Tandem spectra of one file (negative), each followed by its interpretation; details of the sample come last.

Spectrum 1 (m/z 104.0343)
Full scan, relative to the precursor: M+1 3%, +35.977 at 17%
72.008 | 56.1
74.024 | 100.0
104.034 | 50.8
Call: C3H6NO3-; most likely C3H7NO3 as [M-H]-. No structure assigned. It comes off at 0.5 min. CE 40.
Annotated peaks: m/z 72.008 C2H2NO2-; m/z 74.024 C2H4NO2-; m/z 104.034 C3H6NO3- precursor
Structure candidates for C3H7NO3 [M-H]-, most likely first: 34% SERINE, NC(CO)C(=O)O; 13% 2,3-dihydroxypropanamide, NC(=O)C(O)CO; 53% none of these

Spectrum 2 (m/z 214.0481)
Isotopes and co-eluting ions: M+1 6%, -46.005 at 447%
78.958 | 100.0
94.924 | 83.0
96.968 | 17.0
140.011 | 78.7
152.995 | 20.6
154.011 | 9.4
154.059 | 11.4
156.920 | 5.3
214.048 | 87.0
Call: Composition C5H13NO6P-; not identified further. It comes off at 0.5 min. CE 40.
Annotated peaks: m/z 78.958 O3P-; m/z 96.968 H2O4P-; m/z 140.011 C2H7NO4P-; m/z 152.995 C3H6O5P-; m/z 214.048 C5H13NO6P- precursor

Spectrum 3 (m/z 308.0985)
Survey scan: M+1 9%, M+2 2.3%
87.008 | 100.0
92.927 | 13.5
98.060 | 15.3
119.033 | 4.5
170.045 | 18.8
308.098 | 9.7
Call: C11H19NO9, seen as [M-H]-. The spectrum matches N-acetylneuraminate, CC(=O)NC1C(O)CC(O)(C(=O)O)OC1C(O)C(O)CO (MSI level 2). Could also be Aceneuramic acid (CC(=O)NC(C(O)CC(=O)C(=O)O)C(O)C(O)C(O)CO). It comes off at 0.5 min. CE 40.
Annotated peaks: m/z 87.008 C3H3O3-; m/z 98.060 C5H8NO-; m/z 170.045 C7H8NO4-; m/z 308.098 C11H18NO9- precursor

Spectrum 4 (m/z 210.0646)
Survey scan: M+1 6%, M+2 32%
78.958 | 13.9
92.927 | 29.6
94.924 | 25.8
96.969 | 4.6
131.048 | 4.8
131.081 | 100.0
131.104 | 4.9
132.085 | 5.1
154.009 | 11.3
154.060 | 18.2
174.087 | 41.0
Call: [M+Cl]- of C6H13N3O3: Citrulline, NC(=O)NCCCC(N)C(=O)O. It comes off at 0.5 min. CE 40.
Annotated peaks: m/z 78.958 CClO2-; m/z 96.969 CH2ClO3-; m/z 131.081 C5H11N2O2- (*NCCCC(N)C(=O)O); m/z 174.087 C6H12N3O3-
Structure candidates for C6H13N3O3 [M+Cl]-, most likely first: 97% Citrulline, NC(=O)NCCCC(N)C(=O)O; 3% none of these

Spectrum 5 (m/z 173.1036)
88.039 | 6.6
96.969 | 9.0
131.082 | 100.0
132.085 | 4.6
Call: C6H13N4O2-; most likely C6H14N4O2 as [M-H]-. No structure assigned. It comes off at 0.5 min. CE 40.
Annotated peaks: m/z 88.039 C3H6NO2-; m/z 131.082 C5H11N2O2-
Structure candidates for C6H14N4O2 [M-H]-, most likely first: 43% Arginine, NC(N)=NCCCC(N)C(=O)O; 4% 3-amino-5-(diaminomethylideneamino)pentanoic acid, N=C(N)NCCC(N)CC(=O)O; 3% 2-amino-4-[carbamimidoyl(methyl)amino]butanoic acid, CN(CCC(N)C(=O)O)C(=N)N; 50% none of these

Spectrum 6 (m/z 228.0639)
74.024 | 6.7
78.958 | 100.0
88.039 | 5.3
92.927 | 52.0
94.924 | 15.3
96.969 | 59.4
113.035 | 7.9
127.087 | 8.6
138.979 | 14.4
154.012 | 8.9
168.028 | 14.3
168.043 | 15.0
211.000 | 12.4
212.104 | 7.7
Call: Composition C6H15NO6P-; not identified further. Likely class: Organic phosphoric acids and derivatives. It comes off at 0.5 min. CE 40.
Annotated peaks: m/z 74.024 C2H4NO2-; m/z 78.958 O3P-; m/z 88.039 C3H6NO2-; m/z 96.969 H2O4P-; m/z 138.979 C2H4O5P-

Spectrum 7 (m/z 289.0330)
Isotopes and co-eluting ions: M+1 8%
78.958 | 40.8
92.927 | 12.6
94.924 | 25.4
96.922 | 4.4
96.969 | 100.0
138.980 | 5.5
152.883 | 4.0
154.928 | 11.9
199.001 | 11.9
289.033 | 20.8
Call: C7H14O10P-; most likely C7H15O10P as [M-H]-. No structure assigned. It comes off at 0.6 min. CE 40.
Annotated peaks: m/z 78.958 O3P-; m/z 96.969 H2O4P-; m/z 138.980 C2H4O5P-; m/z 199.001 C4H8O7P-; m/z 289.033 C7H14O10P- precursor
Structure candidates for C7H15O10P [M-H]-, most likely first: 11% O=CC(O)C(O)C(O)C(O)C(O)COP(=O)(O)O; 6% O=P(O)(O)OCC1OC(O)(CO)C(O)C(O)C1O; 83% none of these

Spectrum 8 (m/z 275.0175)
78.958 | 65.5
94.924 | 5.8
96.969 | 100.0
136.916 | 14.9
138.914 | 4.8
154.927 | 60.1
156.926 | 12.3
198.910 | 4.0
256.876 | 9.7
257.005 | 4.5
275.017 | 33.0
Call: Composition C6H12O10P-; not identified further. Likely class: Organooxygen compounds. It comes off at 0.6 min. CE 40.
Annotated peaks: m/z 78.958 O3P-; m/z 96.969 H2O4P-; m/z 257.005 C6H10O9P-; m/z 275.017 C6H12O10P- precursor

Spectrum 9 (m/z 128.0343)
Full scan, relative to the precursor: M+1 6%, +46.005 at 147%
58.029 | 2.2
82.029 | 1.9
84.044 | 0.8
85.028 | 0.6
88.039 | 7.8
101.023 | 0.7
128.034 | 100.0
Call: Composition C5H6NO3-; not identified further. It comes off at 0.6 min. CE 40.
Annotated peaks: m/z 58.029 C2H4NO-; m/z 82.029 C4H4NO-; m/z 84.044 C4H6NO-; m/z 101.023 C4H5O3-; m/z 128.034 C5H6NO3- precursor

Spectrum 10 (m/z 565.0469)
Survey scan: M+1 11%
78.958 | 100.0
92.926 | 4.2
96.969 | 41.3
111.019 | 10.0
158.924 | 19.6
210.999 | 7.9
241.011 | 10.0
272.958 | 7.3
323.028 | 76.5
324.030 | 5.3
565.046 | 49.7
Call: [M-H]- of Uridine diphosphate glucose (C15H24N2O17P2); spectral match. O=c1nc(O)ccn1C1OC(COP(=O)(O)OP(=O)(O)OC2OC(CO)C(O)C(O)C2O)C(O)C1O No standard was run, so an isomer is possible. It comes off at 0.6 min. CE 40.
Annotated peaks: m/z 78.958 O3P-; m/z 96.969 H2O4P-; m/z 111.019 C4H3N2O2-; m/z 210.999 C5H8O7P-; m/z 241.011 C6H10O8P-; m/z 323.028 C7H17O10P2-; m/z 565.046 C15H23N2O17P2- precursor

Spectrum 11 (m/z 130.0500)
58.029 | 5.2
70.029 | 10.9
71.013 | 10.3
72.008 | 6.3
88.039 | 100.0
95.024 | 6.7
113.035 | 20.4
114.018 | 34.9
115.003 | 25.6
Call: Composition C5H8NO3-; not identified further. It comes off at 0.6 min. CE 40.
Annotated peaks: m/z 58.029 C2H4NO-; m/z 70.029 C3H4NO-; m/z 71.013 C3H3O2-; m/z 72.008 C2H2NO2-; m/z 88.039 C3H6NO2-; m/z 114.018 C4H4NO3-

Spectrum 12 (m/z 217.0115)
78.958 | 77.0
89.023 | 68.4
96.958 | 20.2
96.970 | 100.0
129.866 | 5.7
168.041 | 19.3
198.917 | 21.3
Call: Composition C4H10O8P-; not identified further. It comes off at 0.7 min. CE 40.
Annotated peaks: m/z 78.958 O3P-; m/z 89.023 C3H5O3-; m/z 96.970 H2O4P-

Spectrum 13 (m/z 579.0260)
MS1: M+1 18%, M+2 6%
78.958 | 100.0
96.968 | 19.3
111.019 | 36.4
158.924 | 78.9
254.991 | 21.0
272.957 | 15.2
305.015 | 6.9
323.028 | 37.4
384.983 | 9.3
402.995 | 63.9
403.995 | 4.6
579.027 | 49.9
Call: [M-H]-, C15H22N2O18P2, O=C(O)C1OC(OP(=O)(O)OP(=O)(O)OCC2OC(n3ccc(=O)[nH]c3=O)C(O)C2O)C(O)C(O)C1O, Uridine 5'-diphosphoglucuronic acid [level 2] Regioisomers cannot be ruled out by MS2. It comes off at 0.7 min. CE 40.
Annotated peaks: m/z 78.958 O3P-; m/z 96.968 H2O4P-; m/z 111.019 C4H3N2O2-; m/z 305.015 C9H10N2O8P-; m/z 323.028 C7H17O10P2-; m/z 402.995 C14H13O10P2-; m/z 579.027 C15H21N2O18P2- precursor

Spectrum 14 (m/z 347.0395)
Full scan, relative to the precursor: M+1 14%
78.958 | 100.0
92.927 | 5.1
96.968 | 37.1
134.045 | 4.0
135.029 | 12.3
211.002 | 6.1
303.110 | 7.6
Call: C10H13N4O8P, seen as [M-H]-. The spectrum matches Inosine-5'-monophosphate, O=c1[nH]cnc2c1ncn2C1OC(COP(=O)(O)O)C(O)C1O (MSI level 2). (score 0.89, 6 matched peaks). It comes off at 0.7 min. CE 40.
Annotated peaks: m/z 78.958 O3P- metaphosphate; m/z 96.968 H2O4P- dihydrogen phosphate; m/z 135.029 C4H7O5-; m/z 211.002 C6H4N4O3P-

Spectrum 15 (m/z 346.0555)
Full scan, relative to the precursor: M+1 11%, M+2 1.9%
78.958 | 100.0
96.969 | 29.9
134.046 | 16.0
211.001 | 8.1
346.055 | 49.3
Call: [M-H]-, C10H14N5O7P, Nc1ncnc2c1ncn2C1OC(COP(=O)(O)O)C(O)C1O, adenosine 5'-monophosphate [level 2] Alternative with the same formula: 3'-AMP (Nc1ncnc2c1ncn2C1OC(CO)C(OP(=O)(O)O)C1O). It comes off at 0.7 min. CE 40.
Annotated peaks: m/z 78.958 O3P-; m/z 96.969 H2O4P-; m/z 134.046 C5H4N5-; m/z 211.001 C6H4N4O3P-; m/z 346.055 C10H13N5O7P- precursor

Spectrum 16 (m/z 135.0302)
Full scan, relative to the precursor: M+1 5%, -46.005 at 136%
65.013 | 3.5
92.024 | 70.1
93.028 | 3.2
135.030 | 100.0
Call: Composition C5H3N4O-; not identified further. It comes off at 0.9 min. CE 40.
Annotated peaks: m/z 65.013 C3HN2-; m/z 92.024 C4H2N3-; m/z 135.030 C5H3N4O- precursor

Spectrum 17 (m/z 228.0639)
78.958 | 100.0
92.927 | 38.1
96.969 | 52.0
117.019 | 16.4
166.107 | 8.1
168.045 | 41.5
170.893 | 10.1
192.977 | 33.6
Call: Composition C6H15NO6P-; not identified further. Likely class: Organic phosphoric acids and derivatives. It comes off at 0.9 min. CE 40.
Annotated peaks: m/z 78.958 O3P-; m/z 96.969 H2O4P-

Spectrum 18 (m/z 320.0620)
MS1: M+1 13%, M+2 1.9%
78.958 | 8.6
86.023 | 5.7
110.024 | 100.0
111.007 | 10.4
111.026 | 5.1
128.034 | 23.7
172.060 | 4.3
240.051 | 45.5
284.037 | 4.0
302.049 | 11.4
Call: C11H14NO10-; most likely C11H15NO10 as [M-H]-. No structure assigned. It comes off at 1.0 min. CE 40.
Annotated peaks: m/z 86.023 C3H4NO2-; m/z 110.024 C5H4NO2-; m/z 111.007 C5H3O3-; m/z 128.034 C5H6NO3-; m/z 172.060 C7H10NO4-; m/z 302.049 C11H12NO9-
Structure candidates for C11H15NO10 [M-H]-, most likely first: 47% O=C(O)CCC(NC(=O)CC(O)(CC(=O)O)C(=O)O)C(=O)O; 30% O=C(O)CCC(NC(=O)C(O)(CC(=O)O)CC(=O)O)C(=O)O; 23% none of these

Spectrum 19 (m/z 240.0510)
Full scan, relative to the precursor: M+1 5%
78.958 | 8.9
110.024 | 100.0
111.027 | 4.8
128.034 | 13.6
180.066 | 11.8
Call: Composition C10H10NO6-; not identified further. It comes off at 1.0 min. CE 40.
Annotated peaks: m/z 110.024 C5H4NO2-; m/z 128.034 C5H6NO3-

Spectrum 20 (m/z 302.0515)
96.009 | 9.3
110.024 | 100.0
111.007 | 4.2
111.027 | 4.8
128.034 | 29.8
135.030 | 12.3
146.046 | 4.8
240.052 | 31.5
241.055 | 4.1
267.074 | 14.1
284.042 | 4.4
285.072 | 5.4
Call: Composition C11H12NO9-; not identified further. Another ion of the same compound would help confirm this. It comes off at 1.1 min. CE 40.
Annotated peaks: m/z 96.009 C4H2NO2-; m/z 110.024 C5H4NO2-; m/z 111.007 C5H3O3-; m/z 128.034 C5H6NO3-

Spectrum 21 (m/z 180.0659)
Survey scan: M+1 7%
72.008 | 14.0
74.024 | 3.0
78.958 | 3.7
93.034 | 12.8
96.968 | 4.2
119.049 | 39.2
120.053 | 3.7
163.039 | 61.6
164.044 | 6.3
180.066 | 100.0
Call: Putatively Tyrosine (C9H11NO3, [M-H]-): NC(Cc1ccc(O)cc1)C(=O)O A positional isomer or stereoisomer could give the same spectrum. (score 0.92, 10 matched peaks). It comes off at 1.1 min. CE 40.
Annotated peaks: m/z 72.008 C2H2NO2-; m/z 74.024 C2H4NO2- glycinate; m/z 93.034 C6H5O- (*c1ccc(O)cc1); m/z 119.049 C8H7O-; m/z 163.039 C9H7O3-; m/z 180.066 C9H10NO3- precursor

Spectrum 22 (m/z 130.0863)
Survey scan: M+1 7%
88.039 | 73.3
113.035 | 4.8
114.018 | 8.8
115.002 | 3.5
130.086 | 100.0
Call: Composition C6H12NO2-; not identified further. It comes off at 1.1 min. CE 40.
Annotated peaks: m/z 88.039 C3H6NO2-; m/z 130.086 C6H12NO2- precursor

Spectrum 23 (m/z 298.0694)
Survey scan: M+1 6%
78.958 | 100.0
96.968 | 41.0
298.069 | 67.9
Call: C9H17NO8P-; most likely C9H18NO8P as [M-H]-. No structure assigned. It comes off at 1.3 min. CE 40.
Annotated peaks: m/z 78.958 O3P-; m/z 96.968 H2O4P-; m/z 298.069 C9H17NO8P- precursor
Structure candidates for C9H18NO8P [M-H]-, most likely first: 37% Phosphopantothenic acid, CC(C)(COP(=O)(O)O)C(O)C(=O)NCCC(=O)O; 7% CC(NC(=O)C(O)C(C)(C)COP(=O)(O)O)C(=O)O; 6% CC(=O)NC1C(O)CC(COP(=O)(O)O)C(O)C1O; 50% none of these

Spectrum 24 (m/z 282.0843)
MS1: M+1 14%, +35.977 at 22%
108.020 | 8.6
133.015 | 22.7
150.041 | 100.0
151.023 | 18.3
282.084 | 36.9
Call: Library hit: Guanosine; C10H13N5O5; [M-H]-; Nc1nc2c(ncn2C2OC(CO)C(O)C2O)c(=O)[nH]1. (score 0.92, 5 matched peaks). It comes off at 1.3 min. CE 40.
Annotated peaks: m/z 108.020 C4H2N3O-; m/z 150.041 C5H4N5O- (*n1cnc2c(=O)[nH]c(N)nc21); m/z 282.084 C10H12N5O5- precursor

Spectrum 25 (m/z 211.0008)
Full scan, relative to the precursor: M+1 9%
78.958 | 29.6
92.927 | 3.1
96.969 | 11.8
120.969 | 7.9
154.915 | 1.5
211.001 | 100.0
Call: Ion formula probably C5H8O7P-. It comes off at 1.4 min. CE 40.
Annotated peaks: m/z 78.958 O3P-; m/z 96.969 H2O4P-; m/z 120.969 C2H2O4P-; m/z 211.001 C5H8O7P- precursor

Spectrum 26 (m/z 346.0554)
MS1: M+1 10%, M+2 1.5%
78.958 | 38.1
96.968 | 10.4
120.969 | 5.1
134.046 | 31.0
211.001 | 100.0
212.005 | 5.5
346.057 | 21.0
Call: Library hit: 3'-AMP; C10H14N5O7P; [M-H]-; Nc1ncnc2c1ncn2C1OC(CO)C(OP(=O)(O)O)C1O. Regioisomers cannot be ruled out by MS2. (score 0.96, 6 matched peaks). It comes off at 1.4 min. CE 40.
Annotated peaks: m/z 78.958 O3P- metaphosphate; m/z 96.968 H2O4P- dihydrogen phosphate; m/z 120.969 C2H2O4P-; m/z 134.046 C5H4N5- deprotonated adenine; m/z 211.001 C6H4N4O3P-; m/z 346.057 C10H13N5O7P- precursor

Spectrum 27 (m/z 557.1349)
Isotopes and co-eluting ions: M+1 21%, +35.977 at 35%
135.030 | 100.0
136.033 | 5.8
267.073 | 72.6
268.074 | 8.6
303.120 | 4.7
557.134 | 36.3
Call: Composition C20H22N8NaO10-; not identified further. Another ion of the same compound would help confirm this. It comes off at 1.4 min. CE 40.
Annotated peaks: m/z 135.030 C5H3N4O-; m/z 557.134 C20H22N8NaO10- precursor

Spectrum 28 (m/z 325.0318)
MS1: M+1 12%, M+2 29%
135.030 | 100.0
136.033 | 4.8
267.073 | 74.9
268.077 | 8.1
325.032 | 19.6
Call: Composition C10H11ClN4NaO5-; not identified further. Another ion of the same compound would help confirm this. It comes off at 1.4 min. CE 40.
Annotated peaks: m/z 135.030 C5H3N4O-; m/z 325.032 C10H11ClN4NaO5- precursor

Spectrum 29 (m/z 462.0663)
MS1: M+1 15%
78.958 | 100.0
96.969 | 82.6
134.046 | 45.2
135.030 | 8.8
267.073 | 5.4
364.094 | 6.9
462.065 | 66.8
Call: [M-H]- of C14H18N5O11P: N(6)-(1,2-dicarboxyethyl)-AMP, O=C(O)CC(Nc1ncnc2c1ncn2C1OC(COP(=O)(O)O)C(O)C1O)C(=O)O. Likely class: Purine nucleotides. It comes off at 1.4 min. CE 40.
Annotated peaks: m/z 78.958 O3P- metaphosphate; m/z 96.969 H2O4P- dihydrogen phosphate; m/z 134.046 C5H4N5- deprotonated adenine; m/z 135.030 C5H3N4O-; m/z 462.065 C14H17N5O11P- precursor
Structure candidates for C14H18N5O11P [M-H]-, most likely first: 90% N(6)-(1,2-dicarboxyethyl)-AMP, O=C(O)CC(Nc1ncnc2c1ncn2C1OC(COP(=O)(O)O)C(O)C1O)C(=O)O; 10% none of these

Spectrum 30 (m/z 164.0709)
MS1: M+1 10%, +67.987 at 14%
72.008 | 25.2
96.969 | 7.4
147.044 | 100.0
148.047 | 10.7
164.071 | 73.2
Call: Neutral formula C9H11NO2 ([M-H]-); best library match Phenylalanine, SMILES NC(Cc1ccccc1)C(=O)O. It comes off at 1.7 min. CE 40.
Annotated peaks: m/z 72.008 C2H2NO2-; m/z 147.044 C9H7O2-; m/z 164.071 C9H10NO2- precursor

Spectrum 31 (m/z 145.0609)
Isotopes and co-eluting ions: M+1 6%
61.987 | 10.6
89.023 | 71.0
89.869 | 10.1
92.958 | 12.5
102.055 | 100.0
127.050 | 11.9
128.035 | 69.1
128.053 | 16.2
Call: Composition C5H9N2O3-; not identified further. It comes off at 1.9 min. CE 40.
Annotated peaks: m/z 89.023 C3H5O3-; m/z 102.055 C4H8NO2-; m/z 127.050 C5H7N2O2-; m/z 128.035 C5H6NO3-

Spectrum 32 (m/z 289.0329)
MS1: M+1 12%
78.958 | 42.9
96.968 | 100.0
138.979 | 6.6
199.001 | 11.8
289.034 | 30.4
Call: C7H14O10P-; most likely C7H15O10P as [M-H]-. No structure assigned. It comes off at 2.0 min. CE 40.
Annotated peaks: m/z 78.958 O3P-; m/z 96.968 H2O4P-; m/z 138.979 C2H4O5P-; m/z 199.001 C4H8O7P-; m/z 289.034 C7H14O10P- precursor
Structure candidates for C7H15O10P [M-H]-, most likely first: 11% O=CC(O)C(O)C(O)C(O)C(O)COP(=O)(O)O; 6% O=P(O)(O)OCC1OC(O)(CO)C(O)C(O)C1O; 83% none of these

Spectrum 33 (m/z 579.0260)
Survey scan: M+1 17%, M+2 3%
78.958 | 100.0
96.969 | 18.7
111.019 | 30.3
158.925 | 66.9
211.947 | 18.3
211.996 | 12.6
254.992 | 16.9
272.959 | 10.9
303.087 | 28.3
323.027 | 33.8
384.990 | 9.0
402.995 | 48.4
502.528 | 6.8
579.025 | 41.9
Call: Putatively Uridine 5'-diphosphoglucuronic acid (C15H22N2O18P2, [M-H]-): O=C(O)C1OC(OP(=O)(O)OP(=O)(O)OCC2OC(n3ccc(=O)[nH]c3=O)C(O)C2O)C(O)C(O)C1O A positional isomer or stereoisomer could give the same spectrum. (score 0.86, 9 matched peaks). It comes off at 2.1 min. CE 40.
Annotated peaks: m/z 78.958 O3P-; m/z 96.969 H2O4P-; m/z 111.019 C4H3N2O2-; m/z 402.995 C14H13O10P2-; m/z 579.025 C15H21N2O18P2- precursor

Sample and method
Source: Homo sapiens
Mass spectrometer: Thermo Orbitrap Exploris 120
Material: whole blood
Method: negative ion mode, C18
This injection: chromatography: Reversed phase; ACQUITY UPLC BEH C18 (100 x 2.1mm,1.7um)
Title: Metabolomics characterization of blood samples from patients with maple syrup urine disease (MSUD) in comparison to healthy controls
